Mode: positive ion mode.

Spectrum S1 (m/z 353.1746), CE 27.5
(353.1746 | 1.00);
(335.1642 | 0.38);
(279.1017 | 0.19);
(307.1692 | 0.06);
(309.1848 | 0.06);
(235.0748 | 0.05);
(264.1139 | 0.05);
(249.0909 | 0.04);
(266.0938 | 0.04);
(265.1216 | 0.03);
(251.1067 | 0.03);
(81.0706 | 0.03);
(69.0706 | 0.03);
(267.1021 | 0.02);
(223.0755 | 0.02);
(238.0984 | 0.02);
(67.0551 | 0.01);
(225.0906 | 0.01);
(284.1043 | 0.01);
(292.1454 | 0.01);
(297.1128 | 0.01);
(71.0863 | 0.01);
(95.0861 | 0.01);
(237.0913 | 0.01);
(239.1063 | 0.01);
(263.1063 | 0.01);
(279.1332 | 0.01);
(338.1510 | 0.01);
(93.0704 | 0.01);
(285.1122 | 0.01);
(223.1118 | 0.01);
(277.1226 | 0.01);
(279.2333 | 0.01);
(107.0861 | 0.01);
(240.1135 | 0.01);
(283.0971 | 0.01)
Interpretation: The ion is C22H25O4+.
Peaks: 69.0706 C5H9+; 81.0706 C6H9+; 223.0755 C15H11O2+; 235.0748 C16H11O2+; 249.0909 C17H13O2+; 251.1067 C17H15O2+; 264.1139 C18H16O2+•; 265.1216 C18H17O2+ loss of C4H8O2; 266.0938 C17H14O3+•; 267.1021 C17H15O3+ loss of C5H10O; 279.1017 C18H15O3+ loss of C4H10O; 307.1692 C21H23O2+ loss of CH2O2; 309.1848 C21H25O2+ loss of CO2; 335.1642 C22H23O3+ loss of H2O; 353.1746 precursor

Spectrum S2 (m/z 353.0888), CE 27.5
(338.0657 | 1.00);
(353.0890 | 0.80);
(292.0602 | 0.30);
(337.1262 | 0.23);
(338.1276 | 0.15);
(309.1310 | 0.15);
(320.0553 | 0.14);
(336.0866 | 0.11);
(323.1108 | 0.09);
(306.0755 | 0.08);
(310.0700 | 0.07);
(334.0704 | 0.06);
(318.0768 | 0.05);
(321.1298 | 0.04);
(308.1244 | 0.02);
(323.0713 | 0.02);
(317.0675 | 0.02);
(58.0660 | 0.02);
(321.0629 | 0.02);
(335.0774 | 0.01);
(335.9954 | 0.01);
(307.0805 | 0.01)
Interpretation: Unknown.

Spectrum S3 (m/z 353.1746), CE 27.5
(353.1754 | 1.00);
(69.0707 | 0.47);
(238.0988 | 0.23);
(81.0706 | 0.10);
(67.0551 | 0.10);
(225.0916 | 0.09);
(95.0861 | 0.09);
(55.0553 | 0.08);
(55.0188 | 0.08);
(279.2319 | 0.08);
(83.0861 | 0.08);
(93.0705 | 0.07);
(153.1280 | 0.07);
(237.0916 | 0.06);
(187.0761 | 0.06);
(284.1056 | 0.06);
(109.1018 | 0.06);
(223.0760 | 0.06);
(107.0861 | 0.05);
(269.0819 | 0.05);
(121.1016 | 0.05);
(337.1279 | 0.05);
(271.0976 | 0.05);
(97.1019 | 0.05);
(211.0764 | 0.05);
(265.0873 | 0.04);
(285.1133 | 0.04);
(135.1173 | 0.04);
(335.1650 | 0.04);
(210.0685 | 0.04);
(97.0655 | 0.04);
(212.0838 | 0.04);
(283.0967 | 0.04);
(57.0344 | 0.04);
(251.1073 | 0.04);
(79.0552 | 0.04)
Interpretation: The ion is C22H25O4+.
Peaks: 55.0188 C3H3O+; 57.0344 C3H5O+; 67.0551 C5H7+; 69.0707 C5H9+; 79.0552 C6H7+; 81.0706 C6H9+; 83.0861 C6H11+; 93.0705 C7H9+; 95.0861 C7H11+; 97.0655 C6H9O+; 97.1019 C7H13+; 107.0861 C8H11+; 109.1018 C8H13+; 121.1016 C9H13+; 135.1173 C10H15+; 153.1280 C10H17O+; 187.0761 C12H11O2+; 211.0764 C14H11O2+; 223.0760 C15H11O2+; 225.0916 C15H13O2+; 237.0916 C16H13O2+; 238.0988 C16H14O2+•; 251.1073 C17H15O2+; 269.0819 C16H13O4+ loss of C6H12; 271.0976 C16H15O4+ loss of C6H10; 283.0967 C17H15O4+ loss of C5H10; 284.1056 C17H16O4+•; 285.1133 C17H17O4+ loss of C5H8; 335.1650 C22H23O3+ loss of H2O; 353.1754 precursor

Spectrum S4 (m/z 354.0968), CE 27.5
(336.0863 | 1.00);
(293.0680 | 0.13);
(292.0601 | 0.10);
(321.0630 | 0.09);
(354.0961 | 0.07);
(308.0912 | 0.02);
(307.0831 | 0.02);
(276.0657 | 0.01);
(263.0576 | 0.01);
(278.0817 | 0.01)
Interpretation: C19H16NO6+; most likely C19H15NO6 as [M+H]+. No structure assigned.
Peaks: 292.0601 C17H10NO4+ loss of C2H6O2; 293.0680 C17H11NO4+•; 336.0863 C19H14NO5+ loss of H2O; 354.0961 precursor

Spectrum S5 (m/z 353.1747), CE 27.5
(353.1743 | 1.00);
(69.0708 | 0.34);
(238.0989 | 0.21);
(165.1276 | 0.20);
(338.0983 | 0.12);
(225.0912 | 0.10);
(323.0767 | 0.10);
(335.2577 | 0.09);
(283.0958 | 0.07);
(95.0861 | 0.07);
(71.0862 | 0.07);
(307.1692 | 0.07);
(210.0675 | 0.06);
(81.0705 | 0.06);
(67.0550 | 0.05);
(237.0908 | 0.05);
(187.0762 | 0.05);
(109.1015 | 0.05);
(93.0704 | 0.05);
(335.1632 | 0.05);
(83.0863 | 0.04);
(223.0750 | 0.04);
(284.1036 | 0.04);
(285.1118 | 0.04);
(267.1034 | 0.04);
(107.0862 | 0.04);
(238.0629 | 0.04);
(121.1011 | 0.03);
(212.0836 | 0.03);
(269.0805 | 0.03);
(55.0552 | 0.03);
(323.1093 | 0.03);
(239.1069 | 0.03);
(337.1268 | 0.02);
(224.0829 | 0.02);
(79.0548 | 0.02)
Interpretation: The ion is C22H25O4+.
Peaks: 55.0552 C4H7+; 67.0550 C5H7+; 69.0708 C5H9+; 71.0862 C5H11+; 79.0548 C6H7+; 81.0705 C6H9+; 83.0863 C6H11+; 93.0704 C7H9+; 95.0861 C7H11+; 107.0862 C8H11+; 109.1015 C8H13+; 121.1011 C9H13+; 165.1276 C11H17O+; 187.0762 C12H11O2+; 210.0675 C14H10O2+•; 223.0750 C15H11O2+; 225.0912 C15H13O2+; 237.0908 C16H13O2+; 238.0629 C15H10O3+•; 238.0989 C16H14O2+•; 239.1069 C16H15O2+; 269.0805 C16H13O4+ loss of C6H12; 283.0958 C17H15O4+ loss of C5H10; 284.1036 C17H16O4+•; 285.1118 C17H17O4+ loss of C5H8; 307.1692 C21H23O2+ loss of CH2O2; 335.1632 C22H23O3+ loss of H2O; 353.1743 precursor

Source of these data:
Species named by the depositors: Coptis chinensis
MS platform: Q Exactive
Title: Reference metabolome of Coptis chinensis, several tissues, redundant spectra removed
